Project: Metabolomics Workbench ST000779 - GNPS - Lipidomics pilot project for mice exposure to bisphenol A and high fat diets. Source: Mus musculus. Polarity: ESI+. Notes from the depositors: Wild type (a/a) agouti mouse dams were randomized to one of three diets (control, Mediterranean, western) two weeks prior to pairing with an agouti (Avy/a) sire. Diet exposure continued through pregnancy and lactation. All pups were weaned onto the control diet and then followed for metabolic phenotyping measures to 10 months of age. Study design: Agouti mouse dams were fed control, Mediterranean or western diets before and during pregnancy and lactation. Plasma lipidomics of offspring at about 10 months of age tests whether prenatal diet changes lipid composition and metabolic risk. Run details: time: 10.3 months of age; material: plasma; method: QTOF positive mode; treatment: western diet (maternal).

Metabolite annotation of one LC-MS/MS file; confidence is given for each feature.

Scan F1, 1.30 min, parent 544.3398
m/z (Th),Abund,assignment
86.0986,5,
104.1083,16,
125.0009,4,C2H6O4P+
166.0637,4,C5H13NO3P+
184.0739,71,C5H15NO4P+
258.1115,7,
361.2750,3,C23H37O3+
526.3296,70,C28H49NO6P+ loss of H2O
542.6250,8,
544.3398,100,C28H51NO7P+ precursor
Call: LPC 20:4, C28H50NO7P, [M+H]+; lysophosphatidylcholine by its class-specific fragments. The chain is known only by its carbons and double bonds.

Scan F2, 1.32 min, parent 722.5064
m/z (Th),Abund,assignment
177.1137,2,
247.2057,2,C17H27O+
291.2332,5,C19H31O2+
335.2579,1,
520.3407,5,
618.1826,9,
661.4509,8,C35H65O11+ loss of C2H7NO
678.4808,37,C35H68NO11+ loss of C2H4O
705.4823,11,C37H69O12+ loss of NH3
722.5073,100,C37H72NO12+ precursor
Call: Ion formula C37H72NO12+; adduct and structure open. Class: Phenol ethers.

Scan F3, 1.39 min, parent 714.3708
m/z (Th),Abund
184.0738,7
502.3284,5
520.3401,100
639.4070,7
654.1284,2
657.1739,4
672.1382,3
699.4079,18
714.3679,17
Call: Unassigned.

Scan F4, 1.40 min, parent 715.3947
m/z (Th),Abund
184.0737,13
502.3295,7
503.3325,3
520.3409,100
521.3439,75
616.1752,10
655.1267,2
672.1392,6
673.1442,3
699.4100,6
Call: No annotation.

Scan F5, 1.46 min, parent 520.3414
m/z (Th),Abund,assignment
86.0982,1,
104.1078,8,C5H14NO+
125.0003,1,
184.0736,42,C5H15NO4P+
195.0366,1,
258.1106,1,
337.2737,2,C21H37O3+
502.3299,19,C26H49NO6P+ loss of H2O
518.7026,3,
520.3400,100,C26H51NO7P+ precursor
Call: lysophosphatidylcholine; LPC 18:2; C26H50NO7P; [M+H]+.

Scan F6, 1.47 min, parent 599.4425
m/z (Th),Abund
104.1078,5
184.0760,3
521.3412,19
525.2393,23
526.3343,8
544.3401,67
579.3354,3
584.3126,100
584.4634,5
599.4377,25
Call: Unknown.

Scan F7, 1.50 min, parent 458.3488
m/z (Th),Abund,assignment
133.0859,5,
165.0909,10,C10H13O2+
195.0359,8,
209.1167,7,C12H17O3+
247.2062,7,C17H27O+
291.2315,10,
315.1814,62,C16H27O6+
371.0563,9,
441.3219,100,C25H45O6+ loss of NH3
458.3489,92,C25H48NO6+ precursor
Call: Ion C25H48NO6+, likely [M+NH4]+ of C25H44O6; structure open. Class: Benzene and substituted derivatives.
Structure candidates for C25H44O6 [M+NH4]+, most likely first: CCCCCCC(C)(C)c1ccc(OCCOCCOCCOCCOCCO)cc1, p=0.50 | CCCCCCCCCc1ccc(OCCOCCOCCOCCOCCO)cc1, p=0.06 | CCC(C)CCC(CC)c1ccc(OCCOCCOCCOCCOCCO)cc1, p=0.04 | CCCCCC(C)(CC)c1ccc(OCCOCCOCCOCCOCCO)cc1, p=0.04 | not listed, p=0.36

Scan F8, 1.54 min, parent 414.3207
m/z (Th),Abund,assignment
71.0863,5,C5H11+
89.0607,7,
121.0657,6,C8H9O+
165.0907,22,C10H13O2+
177.1133,4,
209.1190,5,
271.1541,100,C14H23O5+
291.2310,4,
397.2965,74,C23H41O5+ loss of NH3
414.3224,27,C23H44NO5+ precursor
Call: Ion formula C23H44NO5+; adduct and structure open.
